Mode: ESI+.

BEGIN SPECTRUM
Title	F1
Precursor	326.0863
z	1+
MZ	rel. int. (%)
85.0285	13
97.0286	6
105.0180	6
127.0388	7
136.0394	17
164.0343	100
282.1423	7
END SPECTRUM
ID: Likely formula C14H15NO8 ([M+H]+, ion C14H16NO8+). Confidence 0.92. RT 1.2 min.
Possible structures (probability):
  DIBOA + O-Hex, O=C1C(OC2OC(CO)C(O)C(O)C2O)Oc2ccccc2N1O as [M+H-H2O]+ 6%
  O=C1Nc2c(OC3OC(CO)C(O)C(O)C3O)cccc2C1=O as [M+H]+ (in silico) 4%
  O=C1Nc2ccc(OC3OC(CO)C(O)C(O)C3O)cc2C1=O as [M+H]+ (in silico) 3%
  not listed 87%
Annotated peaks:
  85.0285 = C4H5O2+
  97.0286 = C5H5O2+
  105.0180 = C3H5O4+
  127.0388 = C6H7O3+
  136.0394 = C7H6NO2+
  164.0343 = C8H6NO3+

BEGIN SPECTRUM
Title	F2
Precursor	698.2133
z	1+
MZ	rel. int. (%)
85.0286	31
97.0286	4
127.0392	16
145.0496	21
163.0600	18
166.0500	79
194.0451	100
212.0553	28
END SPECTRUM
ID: Likely formula C27H39NO20 ([M+H]+, ion C27H40NO20+). Class: Benzoxazines. Confidence 0.98. RT 1.9 min.
Possible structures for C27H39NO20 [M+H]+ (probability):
  HMBOA dihexose, COc1ccc2c(c1)OC(OC1OC(CO)C(O)C(OC3OC(CO)C(OC4OC(CO)C(O)C(O)C4O)C(O)C3O)C1O)C(=O)N2O 24%
  not listed 76%
Annotated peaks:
  85.0286 = C4H5O2+
  97.0286 = C5H5O2+
  127.0392 = C6H7O3+
  145.0496 = C6H9O4+
  163.0600 = C6H11O5+
  166.0500 = C8H8NO3+
  194.0451 = C9H8NO4+
  212.0553 = C9H10NO5+

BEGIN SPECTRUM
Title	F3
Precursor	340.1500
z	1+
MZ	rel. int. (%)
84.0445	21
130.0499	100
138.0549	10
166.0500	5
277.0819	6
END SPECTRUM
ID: Composition C15H22N3O6+; not identified further. Class: Carboxylic acids and derivatives. Confidence 0.97. RT 1.1 min.
Annotated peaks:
  84.0445 = C4H6NO+
  130.0499 = C5H8NO3+
  138.0549 = C7H8NO2+
  166.0500 = C8H8NO3+
  277.0819 = C13H13N2O5+

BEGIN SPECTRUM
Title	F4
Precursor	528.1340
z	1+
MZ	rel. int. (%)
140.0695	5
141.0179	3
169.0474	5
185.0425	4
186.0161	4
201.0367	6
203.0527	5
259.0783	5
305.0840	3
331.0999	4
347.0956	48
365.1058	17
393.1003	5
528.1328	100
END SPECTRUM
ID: Likely formula C20H27NO14 ([M+Na]+, ion C20H27NNaO14+). Class: Benzoxazines. Confidence 0.93. RT 1.5 min.
Possible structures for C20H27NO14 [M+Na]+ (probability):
  DIBOA + O-Hex-Hex, O=C1C(OC2OC(CO)C(OC3OC(CO)C(O)C(O)C3O)C(O)C2O)Oc2ccccc2N1O 20%
  O=C1C(OC2OC(COC3OC(CO)C(O)C(O)C3O)C(O)C(O)C2O)Oc2ccccc2N1O (in silico) 8%
  not listed 72%
Annotated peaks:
  141.0179 = C6H5O4+
  169.0474 = C6H10NaO4+
  185.0425 = C6H10NaO5+
  186.0161 = C8H5NNaO3+
  201.0367 = C6H10NaO6+
  203.0527 = C6H12NaO6+
  259.0783 = C9H16NaO7+
  305.0840 = C10H18NaO9+
  331.0999 = C12H20NaO9+
  347.0956 = C12H20NaO10+
  365.1058 = C12H22NaO11+
  393.1003 = C13H22NaO12+
  528.1328 = precursor

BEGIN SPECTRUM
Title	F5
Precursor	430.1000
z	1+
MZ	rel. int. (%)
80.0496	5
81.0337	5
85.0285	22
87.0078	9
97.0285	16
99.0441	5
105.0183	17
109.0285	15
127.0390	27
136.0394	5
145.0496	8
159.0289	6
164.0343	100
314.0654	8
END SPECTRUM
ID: Likely formula C17H19NO12 ([M+H]+, ion C17H20NO12+). Confidence 0.98. RT 2.2 min.
Possible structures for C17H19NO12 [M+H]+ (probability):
  O=C(O)CC(=O)OCC1OC(OC2Oc3ccccc3N(O)C2=O)C(O)C(O)C1O (in silico) 16%
  not listed 84%
Annotated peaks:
  80.0496 = C5H6N+
  81.0337 = C5H5O+
  85.0285 = C4H5O2+
  87.0078 = C3H3O3+
  97.0285 = C5H5O2+
  99.0441 = C5H7O2+
  105.0183 = C3H5O4+
  109.0285 = C6H5O2+
  127.0390 = C6H7O3+
  136.0394 = C7H6NO2+
  145.0496 = C6H9O4+
  159.0289 = C6H7O5+
  164.0343 = C8H6NO3+
  314.0654 = C16H12NO6+

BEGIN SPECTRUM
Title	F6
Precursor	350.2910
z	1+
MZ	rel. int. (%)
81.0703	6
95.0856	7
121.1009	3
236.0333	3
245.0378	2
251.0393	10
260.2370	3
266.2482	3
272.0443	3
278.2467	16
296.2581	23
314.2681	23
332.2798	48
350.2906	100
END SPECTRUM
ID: Likely formula C18H39NO5 ([M+H]+, ion C18H40NO5+). Confidence 0.96. RT 2.7 min.
Annotated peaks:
  81.0703 = C6H9+
  95.0856 = C7H11+
  121.1009 = C9H13+
  260.2370 = C18H30N+
  266.2482 = C17H32NO+
  278.2467 = C18H32NO+
  296.2581 = C18H34NO2+
  314.2681 = C18H36NO3+
  332.2798 = C18H38NO4+
  350.2906 = precursor

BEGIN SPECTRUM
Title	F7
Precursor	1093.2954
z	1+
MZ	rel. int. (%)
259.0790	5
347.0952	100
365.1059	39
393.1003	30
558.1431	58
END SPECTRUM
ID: Composition C42H58N2NaO30+; not identified further. Class: Benzoxazines. Confidence 0.93. RT 1.8 min.
Annotated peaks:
  259.0790 = C9H16NaO7+
  347.0952 = C12H20NaO10+

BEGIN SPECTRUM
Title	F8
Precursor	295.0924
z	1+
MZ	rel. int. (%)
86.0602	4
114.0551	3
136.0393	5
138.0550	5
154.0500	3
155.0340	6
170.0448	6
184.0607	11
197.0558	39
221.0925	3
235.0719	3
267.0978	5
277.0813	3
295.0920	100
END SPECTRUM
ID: Likely formula C13H14N2O6 ([M+H]+, ion C13H15N2O6+). Confidence 0.76. RT 1.4 min.
Annotated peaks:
  86.0602 = C4H8NO+
  114.0551 = C5H8NO2+
  136.0393 = C7H6NO2+
  138.0550 = C7H8NO2+
  154.0500 = C7H8NO3+
  155.0340 = C7H7O4+
  170.0448 = C7H8NO4+
  184.0607 = C8H10NO4+
  197.0558 = C8H9N2O4+
  221.0925 = C11H13N2O3+
  235.0719 = C11H11N2O4+
  267.0978 = C12H15N2O5+
  277.0813 = C13H13N2O5+
  295.0920 = precursor

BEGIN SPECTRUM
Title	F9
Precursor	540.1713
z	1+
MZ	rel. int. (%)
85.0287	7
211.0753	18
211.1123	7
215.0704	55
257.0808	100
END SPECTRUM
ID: Likely formula C24H26O13 ([M+NH4]+, ion C24H30NO13+). Confidence 0.90. RT 2.7 min.
Annotated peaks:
  85.0287 = C4H5O2+
  211.0753 = C14H11O2+
  211.1123 = C15H15O+
  215.0704 = C13H11O3+
  257.0808 = C15H13O4+

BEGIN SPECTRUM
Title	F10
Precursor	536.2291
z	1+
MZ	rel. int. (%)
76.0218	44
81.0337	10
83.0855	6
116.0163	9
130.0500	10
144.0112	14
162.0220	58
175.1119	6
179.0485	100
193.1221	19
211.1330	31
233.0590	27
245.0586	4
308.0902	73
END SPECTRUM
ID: Likely formula C22H37N3O10S ([M+H]+, ion C22H38N3O10S+). Class: Carboxylic acids and derivatives. Confidence 0.97. RT 2.4 min.
Annotated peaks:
  76.0218 = C2H6NS+
  81.0337 = C5H5O+
  83.0855 = C6H11+
  116.0163 = C4H6NOS+
  130.0500 = C5H8NO3+
  144.0112 = C5H6NO2S+
  162.0220 = C5H8NO3S+
  175.1119 = C12H15O+
  193.1221 = C12H17O2+
  211.1330 = C12H19O3+
  245.0586 = C9H13N2O4S+
  308.0902 = C10H18N3O6S+

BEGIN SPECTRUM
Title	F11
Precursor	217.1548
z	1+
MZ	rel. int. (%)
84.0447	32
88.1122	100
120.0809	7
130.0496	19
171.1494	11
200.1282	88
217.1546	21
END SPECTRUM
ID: Likely formula C10H20N2O3 ([M+H]+, ion C10H21N2O3+). Class: Carboxylic acids and derivatives. Confidence 1.00. RT 1.5 min.
Possible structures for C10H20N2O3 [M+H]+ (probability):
  2-amino-5-oxo-5-(pentylamino)pentanoic acid, CCCCCNC(=O)CCC(N)C(=O)O 17%
  CC(C)CCNC(=O)CCC(N)C(=O)O (in silico) 8%
  2-amino-5-(2-methylbutylamino)-5-oxopentanoic acid, CCC(C)CNC(=O)CCC(N)C(=O)O (in silico) 5%
  not listed 70%
Annotated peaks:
  84.0447 = C4H6NO+
  88.1122 = C5H14N+
  120.0809 = C8H10N+
  130.0496 = C5H8NO3+
  171.1494 = C9H19N2O+
  200.1282 = C10H18NO3+
  217.1546 = precursor

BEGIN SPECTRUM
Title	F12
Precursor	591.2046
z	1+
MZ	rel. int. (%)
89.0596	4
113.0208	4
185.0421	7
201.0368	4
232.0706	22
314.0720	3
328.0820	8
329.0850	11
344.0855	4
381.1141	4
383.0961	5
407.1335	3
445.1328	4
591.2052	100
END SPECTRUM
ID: Likely formula C27H36O13 ([M+Na]+, ion C27H36NaO13+). Confidence 0.92. RT 2.4 min.
Possible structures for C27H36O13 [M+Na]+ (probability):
  Citrusin B, COc1cc(C(O)C(CO)Oc2c(OC)cc(C=CCO)cc2OC)ccc1OC1OC(CO)C(O)C(O)C1O 6%
  COc1cc(C(O)C(COC2OC(CO)C(O)C(O)C2O)Oc2c(OC)cc(C=CCO)cc2OC)ccc1O 5%
  Guaiacylglycerol beta-sinapyl ether 7-O-glucoside, COc1cc(C(OC2OC(CO)C(O)C(O)C2O)C(CO)Oc2c(OC)cc(C=CCO)cc2OC)ccc1O 5%
  not listed 84%
Annotated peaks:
  89.0596 = C4H9O2+
  113.0208 = C3H6NaO3+
  185.0421 = C6H10NaO5+
  201.0368 = C6H10NaO6+
  232.0706 = C11H13NaO4+•
  329.0850 = C12H18NaO9+
  344.0855 = C16H17NaO7+•
  381.1141 = C16H22NaO9+
  407.1335 = C20H23O9+
  591.2052 = precursor

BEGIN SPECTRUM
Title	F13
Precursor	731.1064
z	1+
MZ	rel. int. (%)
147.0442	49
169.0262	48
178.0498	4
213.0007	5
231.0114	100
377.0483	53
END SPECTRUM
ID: Composition C30H28NaO20+; not identified further. Confidence 0.95. RT 1.9 min.
Annotated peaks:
  147.0442 = C9H7O2+
  169.0262 = C9H6NaO2+
  213.0007 = C6H6NaO7+
  231.0114 = C6H8NaO8+
  377.0483 = C15H14NaO10+

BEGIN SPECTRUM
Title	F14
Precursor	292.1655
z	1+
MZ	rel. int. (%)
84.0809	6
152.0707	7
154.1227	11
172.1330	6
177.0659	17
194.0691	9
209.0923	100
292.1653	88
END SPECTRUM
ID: Formula only (level 4): ion C15H22N3O3+; adduct uncertain. RT 1.5 min.
Annotated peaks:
  84.0809 = C5H10N+
  152.0707 = C8H10NO2+
  154.1227 = C9H16NO+
  172.1330 = C9H18NO2+
  177.0659 = C9H9N2O2+
  209.0923 = C10H13N2O3+
  292.1653 = precursor

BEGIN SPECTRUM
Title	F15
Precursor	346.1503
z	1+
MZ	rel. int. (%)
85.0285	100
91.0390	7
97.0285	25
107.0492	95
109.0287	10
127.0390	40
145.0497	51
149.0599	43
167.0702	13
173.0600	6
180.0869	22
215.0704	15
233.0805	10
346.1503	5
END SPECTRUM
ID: Composition C15H24NO8+; not identified further. Class: Organooxygen compounds. Confidence 1.00. RT 1.5 min.
Annotated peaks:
  85.0285 = C4H5O2+
  91.0390 = C3H7O3+
  97.0285 = C5H5O2+
  107.0492 = C7H7O+
  109.0287 = C6H5O2+
  127.0390 = C6H7O3+
  145.0497 = C6H9O4+
  149.0599 = C9H9O2+
  167.0702 = C9H11O3+
  173.0600 = C11H9O2+
  180.0869 = C6H14NO5+
  215.0704 = C13H11O3+
  233.0805 = C13H13O4+
  346.1503 = precursor

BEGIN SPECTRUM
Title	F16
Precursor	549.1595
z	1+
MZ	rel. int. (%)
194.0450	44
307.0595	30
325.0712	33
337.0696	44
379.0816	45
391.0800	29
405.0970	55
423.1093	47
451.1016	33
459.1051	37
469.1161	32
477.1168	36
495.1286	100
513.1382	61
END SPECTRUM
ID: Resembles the [M+H]+ spectrum of Isoviolanthin (CC1OC(c2c(O)c(C3OC(CO)C(O)C(O)C3O)c3oc(-c4ccc(O)cc4)cc(=O)c3c2O)C(O)C(O)C1O, m/z 579.1708); the precursor differs by -CH2O. Ion C26H29O13+, neutral C26H28O13. The scaffold is a hypothesis. RT 2.6 min.
Annotated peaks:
  307.0595 = C18H11O5+
  325.0712 = C18H13O6+
  337.0696 = C19H13O6+
  405.0970 = C23H17O7+
  423.1093 = C23H19O8+
  451.1016 = C24H19O9+
  477.1168 = C26H21O9+
  495.1286 = C26H23O10+
  513.1382 = C26H25O11+

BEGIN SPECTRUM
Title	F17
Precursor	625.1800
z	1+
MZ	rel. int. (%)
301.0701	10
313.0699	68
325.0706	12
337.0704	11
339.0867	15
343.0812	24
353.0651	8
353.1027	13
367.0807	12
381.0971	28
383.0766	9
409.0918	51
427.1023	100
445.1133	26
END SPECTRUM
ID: Composition C28H33O16+; not identified further. Class: Flavonoids. Confidence 1.00. RT 2.5 min.
Annotated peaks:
  301.0701 = C16H13O6+
  313.0699 = C17H13O6+
  325.0706 = C18H13O6+
  337.0704 = C19H13O6+
  339.0867 = C19H15O6+
  343.0812 = C18H15O7+
  353.0651 = C19H13O7+
  353.1027 = C20H17O6+
  367.0807 = C20H15O7+
  381.0971 = C21H17O7+
  383.0766 = C20H15O8+
  427.1023 = C22H19O9+
  445.1133 = C22H21O10+

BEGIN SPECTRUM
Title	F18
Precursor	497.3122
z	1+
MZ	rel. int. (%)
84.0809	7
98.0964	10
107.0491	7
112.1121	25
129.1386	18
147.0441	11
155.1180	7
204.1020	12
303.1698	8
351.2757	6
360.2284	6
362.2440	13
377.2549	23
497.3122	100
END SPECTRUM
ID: Likely formula C28H40N4O4 ([M+H]+, ion C28H41N4O4+). Confidence 0.91. RT 1.7 min.
Possible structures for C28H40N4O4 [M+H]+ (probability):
  O=C1CC(c2ccc(O)cc2)NCCCNCCCCN(C(=O)CCc2ccc(O)cc2)CCCN1 (in silico) 20%
  not listed 80%
Annotated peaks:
  84.0809 = C5H10N+
  98.0964 = C6H12N+
  107.0491 = C7H7O+
  112.1121 = C7H14N+
  129.1386 = C7H17N2+
  147.0441 = C9H7O2+
  155.1180 = C8H15N2O+
  204.1020 = C12H14NO2+
  303.1698 = C17H23N2O3+
  351.2757 = C19H35N4O2+
  360.2284 = C20H30N3O3+
  362.2440 = C20H32N3O3+
  377.2549 = C20H33N4O3+
  497.3122 = precursor

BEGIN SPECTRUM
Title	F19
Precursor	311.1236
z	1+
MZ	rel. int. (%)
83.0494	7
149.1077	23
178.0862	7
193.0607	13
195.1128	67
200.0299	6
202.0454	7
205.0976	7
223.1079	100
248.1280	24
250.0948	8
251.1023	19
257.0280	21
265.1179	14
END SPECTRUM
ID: Likely formula C14H18N2O6 ([M+H]+, ion C14H19N2O6+). Class: Carboxylic acids and derivatives. Confidence 0.86. RT 2.4 min.
Annotated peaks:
  83.0494 = C5H7O+
  149.1077 = C9H13N2+
  178.0862 = C10H12NO2+
  193.0607 = C9H9N2O3+
  195.1128 = C10H15N2O2+
  205.0976 = C11H13N2O2+
  223.1079 = C11H15N2O3+
  251.1023 = C12H15N2O4+
  265.1179 = C13H17N2O4+

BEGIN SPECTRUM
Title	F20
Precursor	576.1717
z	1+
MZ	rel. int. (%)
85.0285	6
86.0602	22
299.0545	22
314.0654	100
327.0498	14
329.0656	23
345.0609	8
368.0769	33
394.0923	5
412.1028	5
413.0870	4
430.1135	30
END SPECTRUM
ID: Composition C27H30NO13+; not identified further. Another ion of the same compound would help confirm this. Confidence 0.92. RT 2.2 min.
Annotated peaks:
  85.0285 = C4H5O2+
  86.0602 = C4H8NO+
  299.0545 = C16H11O6+
  314.0654 = C16H12NO6+
  327.0498 = C17H11O7+
  329.0656 = C17H13O7+
  345.0609 = C17H13O8+
  368.0769 = C19H14NO7+
  394.0923 = C21H16NO7+
  412.1028 = C21H18NO8+
  413.0870 = C21H17O9+
  430.1135 = C21H20NO9+

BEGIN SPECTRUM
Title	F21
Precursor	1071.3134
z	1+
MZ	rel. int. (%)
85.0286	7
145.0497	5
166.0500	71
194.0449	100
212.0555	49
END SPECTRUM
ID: Likely formula C21H29NO15 ([2M+H]+, ion C42H59N2O30+). Class: Benzoxazines. Another ion of the same compound would help confirm this. Confidence 0.90. RT 1.8 min.
Annotated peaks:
  85.0286 = C4H5O2+
  145.0497 = C6H9O4+
  166.0500 = C8H8NO3+
  194.0449 = C9H8NO4+
  212.0555 = C9H10NO5+

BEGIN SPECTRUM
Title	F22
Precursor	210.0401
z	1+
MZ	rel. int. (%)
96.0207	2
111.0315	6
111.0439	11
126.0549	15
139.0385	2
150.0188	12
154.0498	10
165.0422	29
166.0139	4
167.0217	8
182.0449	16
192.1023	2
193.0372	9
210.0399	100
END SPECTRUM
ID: Likely formula C9H7NO5 ([M+H]+, ion C9H8NO5+). Confidence 0.74. RT 1.5 min.
Annotated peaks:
  111.0315 = C5H5NO2+•
  111.0439 = C6H7O2+
  126.0549 = C6H8NO2+
  139.0385 = C7H7O3+
  150.0188 = C7H4NO3+
  154.0498 = C7H8NO3+
  165.0422 = C8H7NO3+•
  166.0139 = C7H4NO4+
  167.0217 = C7H5NO4+•
  182.0449 = C8H8NO4+
  193.0372 = C9H7NO4+•
  210.0399 = precursor

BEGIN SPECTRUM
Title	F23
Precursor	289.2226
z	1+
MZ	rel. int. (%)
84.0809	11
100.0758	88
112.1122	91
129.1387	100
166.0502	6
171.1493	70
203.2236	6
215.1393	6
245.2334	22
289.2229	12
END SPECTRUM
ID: Likely formula C13H28N4O3 ([M+H]+, ion C13H29N4O3+). Class: Carboxylic acids and derivatives. Confidence 0.93. RT 1.3 min.
Possible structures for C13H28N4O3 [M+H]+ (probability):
  NCCCNCCCCNCCCNC(=O)CC(=O)O (in silico) 19%
  not listed 81%
Annotated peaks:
  84.0809 = C5H10N+
  100.0758 = C5H10NO+
  112.1122 = C7H14N+
  129.1387 = C7H17N2+
  171.1493 = C9H19N2O+
  203.2236 = C10H27N4+
  215.1393 = C10H19N2O3+
  245.2334 = C12H29N4O+
  289.2229 = precursor

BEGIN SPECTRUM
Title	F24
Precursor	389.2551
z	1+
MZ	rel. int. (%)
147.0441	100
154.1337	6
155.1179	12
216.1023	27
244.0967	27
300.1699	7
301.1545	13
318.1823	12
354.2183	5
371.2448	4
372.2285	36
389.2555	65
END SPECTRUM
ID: Tentative composition C21H33N4O3+. Confidence 0.51. RT 1.4 min.
Annotated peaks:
  147.0441 = C9H7O2+
  154.1337 = C8H16N3+
  155.1179 = C8H15N2O+
  216.1023 = C13H14NO2+
  244.0967 = C14H14NO3+
  300.1699 = C17H22N3O2+
  301.1545 = C17H21N2O3+
  318.1823 = C17H24N3O3+
  354.2183 = C21H28N3O2+
  371.2448 = C21H31N4O2+
  372.2285 = C21H30N3O3+
  389.2555 = precursor

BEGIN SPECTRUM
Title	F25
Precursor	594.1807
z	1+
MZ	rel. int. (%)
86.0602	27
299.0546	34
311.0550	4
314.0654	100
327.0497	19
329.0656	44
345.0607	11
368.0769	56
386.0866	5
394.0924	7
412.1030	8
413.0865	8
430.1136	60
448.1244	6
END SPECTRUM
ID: Likely formula C27H31NO14 ([M+H]+, ion C27H32NO14+). Confidence 0.96. RT 2.2 min.
Annotated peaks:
  86.0602 = C4H8NO+
  299.0546 = C16H11O6+
  311.0550 = C17H11O6+
  314.0654 = C16H12NO6+
  327.0497 = C17H11O7+
  329.0656 = C17H13O7+
  345.0607 = C17H13O8+
  368.0769 = C19H14NO7+
  386.0866 = C19H16NO8+
  412.1030 = C21H18NO8+
  413.0865 = C21H17O9+
  430.1136 = C21H20NO9+
  448.1244 = C21H22NO10+

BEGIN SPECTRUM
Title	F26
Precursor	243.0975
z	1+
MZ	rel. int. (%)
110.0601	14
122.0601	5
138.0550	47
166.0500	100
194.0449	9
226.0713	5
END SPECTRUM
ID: Likely formula C10H11NO5 ([M+NH4]+, ion C10H15N2O5+). Confidence 0.98. RT 1.9 min.
Possible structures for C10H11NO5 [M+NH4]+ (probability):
  HDMBOA, COc1ccc2c(c1)OC(O)C(=O)N2OC 19%
  COC(=O)C(=O)Nc1cc(OC)ccc1O (in silico) 3%
  not listed 78%
Annotated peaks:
  110.0601 = C6H8NO+
  122.0601 = C7H8NO+
  138.0550 = C7H8NO2+
  166.0500 = C8H8NO3+
  194.0449 = C9H8NO4+
  226.0713 = C10H12NO5+

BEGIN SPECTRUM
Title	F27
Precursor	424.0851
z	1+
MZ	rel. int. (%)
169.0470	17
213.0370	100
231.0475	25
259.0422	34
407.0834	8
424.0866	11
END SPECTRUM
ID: Likely formula C16H19NO11 ([M+Na]+, ion C16H19NNaO11+). Another ion of the same compound would help confirm this. Confidence 0.91. RT 2.4 min.
Annotated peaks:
  169.0470 = C6H10NaO4+
  213.0370 = C7H10NaO6+
  231.0475 = C7H12NaO7+
  259.0422 = C8H12NaO8+
  424.0866 = precursor

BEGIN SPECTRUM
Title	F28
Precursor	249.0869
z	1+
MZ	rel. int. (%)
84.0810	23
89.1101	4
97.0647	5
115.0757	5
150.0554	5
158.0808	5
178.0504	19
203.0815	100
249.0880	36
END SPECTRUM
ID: Composition C12H13N2O4+; not identified further. Confidence 0.97. RT 2.8 min.
Possible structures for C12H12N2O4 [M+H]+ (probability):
  2-[(5-hydroxy-1H-indole-2-carbonyl)amino]propanoic acid, CC(NC(=O)c1cc2cc(O)ccc2[nH]1)C(=O)O 5%
  2-[[2-(1,2-benzoxazol-3-yl)acetyl]amino]propanoic acid, CC(NC(=O)Cc1noc2ccccc12)C(=O)O 3%
  2-[(7-hydroxy-1H-indole-2-carbonyl)amino]propanoic acid, CC(NC(=O)c1cc2cccc(O)c2[nH]1)C(=O)O 3%
  not listed 89%
Annotated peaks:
  97.0647 = C6H9O+
  150.0554 = C8H8NO2+
  178.0504 = C9H8NO3+
  203.0815 = C11H11N2O2+
  249.0880 = precursor

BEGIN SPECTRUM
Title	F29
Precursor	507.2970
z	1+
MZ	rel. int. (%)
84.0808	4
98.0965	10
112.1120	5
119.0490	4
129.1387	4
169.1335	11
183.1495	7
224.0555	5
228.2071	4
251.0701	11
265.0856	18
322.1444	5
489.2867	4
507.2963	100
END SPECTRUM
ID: Likely formula C29H38N4O4 ([M+H]+, ion C29H39N4O4+). Confidence 0.99. RT 2.3 min.
Annotated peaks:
  84.0808 = C5H10N+
  98.0965 = C6H12N+
  112.1120 = C7H14N+
  119.0490 = C8H7O+
  129.1387 = C7H17N2+
  169.1335 = C9H17N2O+
  183.1495 = C10H19N2O+
  228.2071 = C12H26N3O+
  251.0701 = C16H11O3+
  265.0856 = C17H13O3+
  322.1444 = C20H20NO3+
  489.2867 = C29H37N4O3+
  507.2963 = precursor

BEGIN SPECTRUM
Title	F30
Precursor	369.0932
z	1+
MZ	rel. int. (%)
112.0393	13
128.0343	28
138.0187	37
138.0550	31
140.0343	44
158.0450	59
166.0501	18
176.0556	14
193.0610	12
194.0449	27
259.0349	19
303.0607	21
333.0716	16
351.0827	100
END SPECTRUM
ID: Likely formula C15H16N2O9 ([M+H]+, ion C15H17N2O9+). Confidence 0.85. RT 1.9 min.
Annotated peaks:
  112.0393 = C5H6NO2+
  128.0343 = C5H6NO3+
  138.0187 = C6H4NO3+
  138.0550 = C7H8NO2+
  140.0343 = C6H6NO3+
  158.0450 = C6H8NO4+
  166.0501 = C8H8NO3+
  176.0556 = C6H10NO5+
  193.0610 = C9H9N2O3+
  194.0449 = C9H8NO4+
  259.0349 = C12H7N2O5+
  303.0607 = C14H11N2O6+
  333.0716 = C15H13N2O7+
  351.0827 = C15H15N2O8+

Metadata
Source: Zea mays, Bacillus subtilis
Instrument: Q-Exactive
Study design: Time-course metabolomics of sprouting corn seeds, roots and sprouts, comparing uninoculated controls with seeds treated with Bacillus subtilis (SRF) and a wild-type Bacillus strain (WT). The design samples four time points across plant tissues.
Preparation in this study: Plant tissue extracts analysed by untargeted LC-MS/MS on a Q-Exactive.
Time: time point T4
Material: sprout
Dataset: Corn Time Laps II
